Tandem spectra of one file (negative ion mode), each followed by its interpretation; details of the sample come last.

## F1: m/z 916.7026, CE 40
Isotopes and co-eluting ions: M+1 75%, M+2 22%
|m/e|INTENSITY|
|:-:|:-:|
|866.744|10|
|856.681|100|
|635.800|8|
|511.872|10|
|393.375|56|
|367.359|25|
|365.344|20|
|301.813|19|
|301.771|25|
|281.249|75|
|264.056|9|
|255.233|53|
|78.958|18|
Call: phosphatidylcholine; PC 42:1; C50H98NO8P; [M+HCOO]-. Sum composition; the individual chains are not resolved. RT 8.4 min.
Annotated peaks: m/z 255.233 C16H31O2-; m/z 281.249 C18H33O2-; m/z 367.359 C24H47O2-; m/z 856.681 C49H95NO8P-

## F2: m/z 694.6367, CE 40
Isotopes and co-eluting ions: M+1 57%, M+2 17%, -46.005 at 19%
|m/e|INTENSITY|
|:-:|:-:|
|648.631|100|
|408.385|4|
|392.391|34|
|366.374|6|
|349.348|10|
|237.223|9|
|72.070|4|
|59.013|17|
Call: Ion formula C43H84NO5-; adduct and structure open. RT 8.6 min.
Annotated peaks: m/z 349.348 C24H45O-; m/z 366.374 C24H48NO-; m/z 408.385 C26H50NO2-; m/z 648.631 C42H82NO3-

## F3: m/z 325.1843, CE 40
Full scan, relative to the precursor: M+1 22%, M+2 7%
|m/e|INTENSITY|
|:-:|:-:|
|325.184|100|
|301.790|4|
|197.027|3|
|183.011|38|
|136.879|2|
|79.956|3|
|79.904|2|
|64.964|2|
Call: C18H29O3S-; most likely C18H30O3S as [M-H]-. No structure assigned. RT 8.8 min.
Annotated peaks: m/z 183.011 C8H7O3S-; m/z 197.027 C9H9O3S-; m/z 325.184 precursor
Chance of each structure for C18H30O3S [M-H]-: 4-dodecan-3-ylbenzenesulfonic acid, CCCCCCCCCC(CC)c1ccc(S(=O)(=O)O)cc1, p=0.14; 4-dodecan-6-ylbenzenesulfonic acid, CCCCCCC(CCCCC)c1ccc(S(=O)(=O)O)cc1, p=0.07; 3-dodecan-3-ylbenzenesulfonic acid, CCCCCCCCCC(CC)c1cccc(S(=O)(=O)O)c1, p=0.05; 4-dodecan-2-ylbenzenesulfonic acid, CCCCCCCCCCC(C)c1ccc(S(=O)(=O)O)cc1, p=0.05; none of these, p=0.69

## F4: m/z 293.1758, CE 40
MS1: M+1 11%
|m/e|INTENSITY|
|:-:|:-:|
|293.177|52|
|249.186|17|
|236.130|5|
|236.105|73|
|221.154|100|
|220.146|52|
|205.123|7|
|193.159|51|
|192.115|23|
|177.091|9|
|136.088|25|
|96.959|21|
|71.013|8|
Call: Level 4: C17H25O4-. RT 9.1 min.
Annotated peaks: m/z 136.088 C9H12O-•; m/z 177.091 C11H13O2-; m/z 192.115 C12H16O2-•; m/z 193.159 C13H21O-; m/z 205.123 C13H17O2-; m/z 220.146 C14H20O2-•; m/z 221.154 C14H21O2-; m/z 236.105 C13H16O4-•; m/z 249.186 C16H25O2-; m/z 293.177 precursor

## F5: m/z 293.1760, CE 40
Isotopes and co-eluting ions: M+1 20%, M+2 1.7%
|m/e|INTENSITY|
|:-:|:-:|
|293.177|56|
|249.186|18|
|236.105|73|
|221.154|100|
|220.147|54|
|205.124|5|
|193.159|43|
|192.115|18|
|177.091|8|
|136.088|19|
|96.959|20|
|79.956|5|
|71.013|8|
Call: Level 4: C17H25O4-. RT 8.9 min.
Annotated peaks: m/z 136.088 C9H12O-•; m/z 192.115 C12H16O2-•; m/z 193.159 C13H21O-; m/z 205.124 C13H17O2-; m/z 220.147 C14H20O2-•; m/z 221.154 C14H21O2-; m/z 236.105 C13H16O4-•; m/z 249.186 C16H25O2-; m/z 293.177 precursor

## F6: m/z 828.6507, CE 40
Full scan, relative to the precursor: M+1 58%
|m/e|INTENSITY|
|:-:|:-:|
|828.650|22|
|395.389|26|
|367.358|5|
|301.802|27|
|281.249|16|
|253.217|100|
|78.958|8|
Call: [M-H]- of PE 16:1_26:0, C47H92NO8P (rule-based lipid annotation). Double-bond positions are not determined. RT 8.8 min.
Annotated peaks: m/z 78.958 O3P-; m/z 253.217 C16H29O2-; m/z 281.249 C18H33O2-; m/z 367.358 C24H47O2-; m/z 395.389 C26H51O2-; m/z 828.650 precursor

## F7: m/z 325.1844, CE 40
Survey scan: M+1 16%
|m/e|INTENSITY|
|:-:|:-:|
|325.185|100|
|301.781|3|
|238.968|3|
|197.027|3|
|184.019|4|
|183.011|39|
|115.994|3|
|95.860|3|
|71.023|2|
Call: C18H29O3S-; most likely C18H30O3S as [M-H]-. No structure assigned. RT 8.7 min.
Annotated peaks: m/z 183.011 C8H7O3S-; m/z 197.027 C9H9O3S-; m/z 325.185 precursor
Chance of each structure for C18H30O3S [M-H]-: 4-dodecan-6-ylbenzenesulfonic acid, CCCCCCC(CCCCC)c1ccc(S(=O)(=O)O)cc1, p=0.24; 4-dodecan-3-ylbenzenesulfonic acid, CCCCCCCCCC(CC)c1ccc(S(=O)(=O)O)cc1, p=0.13; 4-dodecan-5-ylbenzenesulfonic acid, CCCCCCCC(CCCC)c1ccc(S(=O)(=O)O)cc1, p=0.11; Dodecylbenzenesulfonic acid, CCCCCCCCCCCCc1ccc(S(=O)(=O)O)cc1, p=0.05; 4-dodecan-4-ylbenzenesulfonic acid, CCCCCCCCC(CCC)c1ccc(S(=O)(=O)O)cc1, p=0.04; none of these, p=0.43

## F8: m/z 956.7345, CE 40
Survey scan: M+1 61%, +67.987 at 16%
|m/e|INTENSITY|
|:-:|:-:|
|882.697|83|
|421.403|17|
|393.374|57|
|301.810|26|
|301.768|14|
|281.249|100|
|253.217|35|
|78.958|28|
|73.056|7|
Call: PC 18:1_26:1, C52H100NO8P, [M+CH3COO]-; phosphatidylcholine by its class-specific fragments. RT 8.5 min.
Annotated peaks: m/z 78.958 O3P-; m/z 253.217 C16H29O2-; m/z 281.249 C18H33O2-; m/z 393.374 C26H49O2-; m/z 882.697 C51H97NO8P-

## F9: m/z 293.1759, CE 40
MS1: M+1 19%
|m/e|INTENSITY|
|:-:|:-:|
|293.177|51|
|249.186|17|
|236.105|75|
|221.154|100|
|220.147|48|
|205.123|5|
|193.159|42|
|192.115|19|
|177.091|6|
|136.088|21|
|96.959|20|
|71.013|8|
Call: The ion is best explained as C17H25O4-. RT 8.7 min.
Annotated peaks: m/z 177.091 C11H13O2-; m/z 192.115 C12H16O2-•; m/z 193.159 C13H21O-; m/z 205.123 C13H17O2-; m/z 220.147 C14H20O2-•; m/z 221.154 C14H21O2-; m/z 236.105 C13H16O4-•; m/z 249.186 C16H25O2-; m/z 293.177 precursor

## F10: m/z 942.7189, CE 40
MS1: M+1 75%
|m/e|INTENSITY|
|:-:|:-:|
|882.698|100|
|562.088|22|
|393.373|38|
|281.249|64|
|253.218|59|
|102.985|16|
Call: phosphatidylcholine; PC 18:1_26:1; C52H100NO8P; [M+HCOO]-. RT 8.5 min.
Annotated peaks: m/z 281.249 C18H33O2-; m/z 393.373 C26H49O2-

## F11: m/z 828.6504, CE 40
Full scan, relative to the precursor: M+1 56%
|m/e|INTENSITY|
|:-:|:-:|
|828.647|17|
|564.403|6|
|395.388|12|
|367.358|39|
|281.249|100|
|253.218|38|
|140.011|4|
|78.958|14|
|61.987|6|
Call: phosphatidylethanolamine; PE 18:1_24:0; C47H92NO8P; [M-H]-. RT 8.7 min.
Annotated peaks: m/z 140.011 C2H7NO4P-; m/z 253.218 C16H29O2-; m/z 281.249 C18H33O2-; m/z 367.358 C24H47O2-; m/z 564.403 C29H59NO7P-; m/z 828.647 precursor

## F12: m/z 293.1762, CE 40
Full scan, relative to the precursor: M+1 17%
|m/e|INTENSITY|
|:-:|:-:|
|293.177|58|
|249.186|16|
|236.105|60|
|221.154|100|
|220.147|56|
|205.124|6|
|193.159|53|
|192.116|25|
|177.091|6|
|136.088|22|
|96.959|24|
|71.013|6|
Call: Formula only (level 4): ion C17H25O4-; adduct uncertain. RT 8.7 min.
Annotated peaks: m/z 136.088 C9H12O-•; m/z 177.091 C11H13O2-; m/z 192.116 C12H16O2-•; m/z 193.159 C13H21O-; m/z 220.147 C14H20O2-•; m/z 221.154 C14H21O2-; m/z 236.105 C13H16O4-•; m/z 249.186 C16H25O2-; m/z 293.177 precursor

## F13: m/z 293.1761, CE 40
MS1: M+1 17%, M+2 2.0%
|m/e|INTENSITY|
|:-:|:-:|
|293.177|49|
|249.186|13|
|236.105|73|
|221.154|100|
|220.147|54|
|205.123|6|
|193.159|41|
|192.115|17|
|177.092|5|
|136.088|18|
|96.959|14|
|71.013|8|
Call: Level 4: C17H25O4-. RT 8.5 min.
Annotated peaks: m/z 71.013 C3H3O2-; m/z 136.088 C9H12O-•; m/z 177.092 C11H13O2-; m/z 192.115 C12H16O2-•; m/z 193.159 C13H21O-; m/z 205.123 C13H17O2-; m/z 220.147 C14H20O2-•; m/z 221.154 C14H21O2-; m/z 236.105 C13H16O4-•; m/z 249.186 C16H25O2-; m/z 293.177 precursor

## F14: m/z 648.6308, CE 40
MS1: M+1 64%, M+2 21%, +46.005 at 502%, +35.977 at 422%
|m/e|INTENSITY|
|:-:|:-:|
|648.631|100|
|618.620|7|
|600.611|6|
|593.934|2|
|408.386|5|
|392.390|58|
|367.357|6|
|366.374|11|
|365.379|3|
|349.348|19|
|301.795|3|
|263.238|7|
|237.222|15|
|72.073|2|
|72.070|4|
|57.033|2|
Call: Tentative: Cer 42:1;O2 (C42H83NO3, [M-H]-). Sum composition; the individual chains are not resolved. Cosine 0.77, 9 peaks. RT 8.6 min.
Annotated peaks: m/z 237.222 C16H29O-; m/z 263.238 C18H31O-; m/z 349.348 C24H45O-; m/z 366.374 C24H48NO-; m/z 367.357 C24H47O2-; m/z 392.390 C26H50NO-; m/z 648.631 precursor

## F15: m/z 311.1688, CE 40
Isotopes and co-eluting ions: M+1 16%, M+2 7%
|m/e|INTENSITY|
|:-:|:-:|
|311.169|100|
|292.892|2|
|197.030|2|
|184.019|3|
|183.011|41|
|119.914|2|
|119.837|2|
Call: C17H27O3S-; most likely C17H28O3S as [M-H]-. No structure assigned. RT 8.6 min.
Annotated peaks: m/z 183.011 C8H7O3S-; m/z 311.169 precursor
Chance of each structure for C17H28O3S [M-H]-: 4-undecan-3-ylbenzenesulfonic acid, CCCCCCCCC(CC)c1ccc(S(=O)(=O)O)cc1, p=0.13; 4-undecan-6-ylbenzenesulfonic acid, CCCCCC(CCCCC)c1ccc(S(=O)(=O)O)cc1, p=0.11; C11-LAS, CCCCCCC(CCCC)c1ccc(S(=O)(=O)O)cc1, p=0.07; 4-undecan-2-ylbenzenesulfonic acid, CCCCCCCCCC(C)c1ccc(S(=O)(=O)O)cc1, p=0.07; none of these, p=0.62

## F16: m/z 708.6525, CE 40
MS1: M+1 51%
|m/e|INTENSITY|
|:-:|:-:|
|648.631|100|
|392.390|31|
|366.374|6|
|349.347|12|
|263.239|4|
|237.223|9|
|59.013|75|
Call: Ion formula C44H86NO5-; adduct and structure open. RT 8.6 min.
Annotated peaks: m/z 237.223 C16H29O-; m/z 263.239 C18H31O-; m/z 349.347 C24H45O-; m/z 366.374 C24H48NO-; m/z 392.390 C26H50NO-; m/z 648.631 C42H82NO3-

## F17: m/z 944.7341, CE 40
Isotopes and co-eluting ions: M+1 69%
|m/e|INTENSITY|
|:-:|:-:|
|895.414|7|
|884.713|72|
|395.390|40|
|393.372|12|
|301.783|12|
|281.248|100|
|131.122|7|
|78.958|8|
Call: PC 18:1_26:0, C52H102NO8P, [M+HCOO]-; phosphatidylcholine by its class-specific fragments. Chain lengths come from the fragments; sn-positions and double-bond positions are open. RT 9.0 min.
Annotated peaks: m/z 281.248 C18H33O2-; m/z 393.372 C26H49O2-; m/z 395.390 C26H51O2-; m/z 884.713 C51H99NO8P-

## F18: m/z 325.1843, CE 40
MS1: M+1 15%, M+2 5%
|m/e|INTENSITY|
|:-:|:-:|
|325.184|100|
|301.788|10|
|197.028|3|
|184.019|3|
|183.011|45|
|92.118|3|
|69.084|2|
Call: C18H29O3S-; most likely C18H30O3S as [M-H]-. No structure assigned. RT 8.9 min.
Annotated peaks: m/z 183.011 C8H7O3S-; m/z 197.028 C9H9O3S-; m/z 325.184 precursor
Chance of each structure for C18H30O3S [M-H]-: 4-dodecan-6-ylbenzenesulfonic acid, CCCCCCC(CCCCC)c1ccc(S(=O)(=O)O)cc1, p=0.24; 4-dodecan-3-ylbenzenesulfonic acid, CCCCCCCCCC(CC)c1ccc(S(=O)(=O)O)cc1, p=0.13; 4-dodecan-5-ylbenzenesulfonic acid, CCCCCCCC(CCCC)c1ccc(S(=O)(=O)O)cc1, p=0.11; Dodecylbenzenesulfonic acid, CCCCCCCCCCCCc1ccc(S(=O)(=O)O)cc1, p=0.05; 4-dodecan-4-ylbenzenesulfonic acid, CCCCCCCCC(CCC)c1ccc(S(=O)(=O)O)cc1, p=0.04; none of these, p=0.43

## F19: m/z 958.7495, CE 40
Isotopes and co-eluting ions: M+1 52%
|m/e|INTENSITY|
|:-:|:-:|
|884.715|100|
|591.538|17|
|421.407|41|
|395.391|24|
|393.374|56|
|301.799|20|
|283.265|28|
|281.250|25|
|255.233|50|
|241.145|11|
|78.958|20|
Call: phosphatidylcholine; PC 44:1; C52H102NO8P; [M+CH3COO]-. RT 9.0 min.
Annotated peaks: m/z 241.145 C13H21O4-; m/z 255.233 C16H31O2-; m/z 393.374 C26H49O2-

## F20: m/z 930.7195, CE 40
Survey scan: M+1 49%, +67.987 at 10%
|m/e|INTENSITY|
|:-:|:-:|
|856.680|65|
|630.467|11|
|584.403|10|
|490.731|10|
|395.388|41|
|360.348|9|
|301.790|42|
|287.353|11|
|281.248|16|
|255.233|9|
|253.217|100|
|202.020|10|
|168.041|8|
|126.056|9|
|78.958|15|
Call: PC 16:1_26:0, C50H98NO8P, [M+CH3COO]-; phosphatidylcholine by its class-specific fragments. RT 8.6 min.
Annotated peaks: m/z 126.056 C6H8NO2-; m/z 253.217 C16H29O2-; m/z 255.233 C16H31O2-; m/z 281.248 C18H33O2-; m/z 360.348 C21H46NO3-; m/z 856.680 C49H95NO8P-

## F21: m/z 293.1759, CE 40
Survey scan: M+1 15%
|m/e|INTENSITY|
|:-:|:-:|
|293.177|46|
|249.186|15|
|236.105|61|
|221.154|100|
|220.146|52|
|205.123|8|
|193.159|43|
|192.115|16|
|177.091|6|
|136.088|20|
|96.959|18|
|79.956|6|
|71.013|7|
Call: Formula only (level 4): ion C17H25O4-; adduct uncertain. RT 8.8 min.
Annotated peaks: m/z 177.091 C11H13O2-; m/z 192.115 C12H16O2-•; m/z 193.159 C13H21O-; m/z 205.123 C13H17O2-; m/z 220.146 C14H20O2-•; m/z 221.154 C14H21O2-; m/z 236.105 C13H16O4-•; m/z 249.186 C16H25O2-; m/z 293.177 precursor

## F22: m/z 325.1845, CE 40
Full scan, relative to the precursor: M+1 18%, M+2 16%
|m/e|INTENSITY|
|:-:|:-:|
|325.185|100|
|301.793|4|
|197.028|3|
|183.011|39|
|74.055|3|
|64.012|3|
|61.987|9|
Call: Ion formula C18H29O3S-; adduct and structure open. RT 8.5 min.
Annotated peaks: m/z 183.011 C8H7O3S-; m/z 197.028 C9H9O3S-; m/z 325.185 precursor

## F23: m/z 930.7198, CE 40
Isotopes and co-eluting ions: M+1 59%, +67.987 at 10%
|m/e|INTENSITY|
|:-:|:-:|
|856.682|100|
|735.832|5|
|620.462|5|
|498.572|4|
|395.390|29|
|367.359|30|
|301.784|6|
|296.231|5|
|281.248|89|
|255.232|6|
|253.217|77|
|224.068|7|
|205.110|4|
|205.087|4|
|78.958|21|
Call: [M+CH3COO]- of PC 42:1, C50H98NO8P (rule-based lipid annotation). RT 8.5 min.
Annotated peaks: m/z 205.087 C12H13O3-; m/z 253.217 C16H29O2-; m/z 255.232 C16H31O2-; m/z 281.248 C18H33O2-; m/z 367.359 C24H47O2-; m/z 395.390 C26H51O2-

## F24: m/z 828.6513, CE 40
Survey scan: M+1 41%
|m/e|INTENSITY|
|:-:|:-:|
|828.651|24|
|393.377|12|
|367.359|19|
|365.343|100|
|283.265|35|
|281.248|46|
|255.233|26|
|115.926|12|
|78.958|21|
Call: C47H91NO8P-; most likely C47H92NO8P as [M-H]-. No structure assigned. RT 8.5 min.
Annotated peaks: m/z 255.233 C16H31O2-; m/z 281.248 C18H33O2-; m/z 365.343 C24H45O2-; m/z 367.359 C24H47O2-; m/z 828.651 precursor

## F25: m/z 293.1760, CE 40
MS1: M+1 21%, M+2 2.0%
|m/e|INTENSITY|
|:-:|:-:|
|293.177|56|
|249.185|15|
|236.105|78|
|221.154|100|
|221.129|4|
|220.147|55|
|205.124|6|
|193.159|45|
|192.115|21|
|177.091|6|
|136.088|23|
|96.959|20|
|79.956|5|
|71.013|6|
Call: Precursor ion composition C17H25O4-; no structure assigned. RT 9.0 min.
Annotated peaks: m/z 136.088 C9H12O-•; m/z 192.115 C12H16O2-•; m/z 193.159 C13H21O-; m/z 205.124 C13H17O2-; m/z 220.147 C14H20O2-•; m/z 221.154 C14H21O2-; m/z 236.105 C13H16O4-•; m/z 249.185 C16H25O2-; m/z 293.177 precursor

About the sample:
Source: Homo sapiens
MS platform: Thermo Q Exactive HF hybrid Orbitrap
Treatment: mock infection (DMEM only)
Material: A549 cells
Time: 4 days
Strain: A549
Title: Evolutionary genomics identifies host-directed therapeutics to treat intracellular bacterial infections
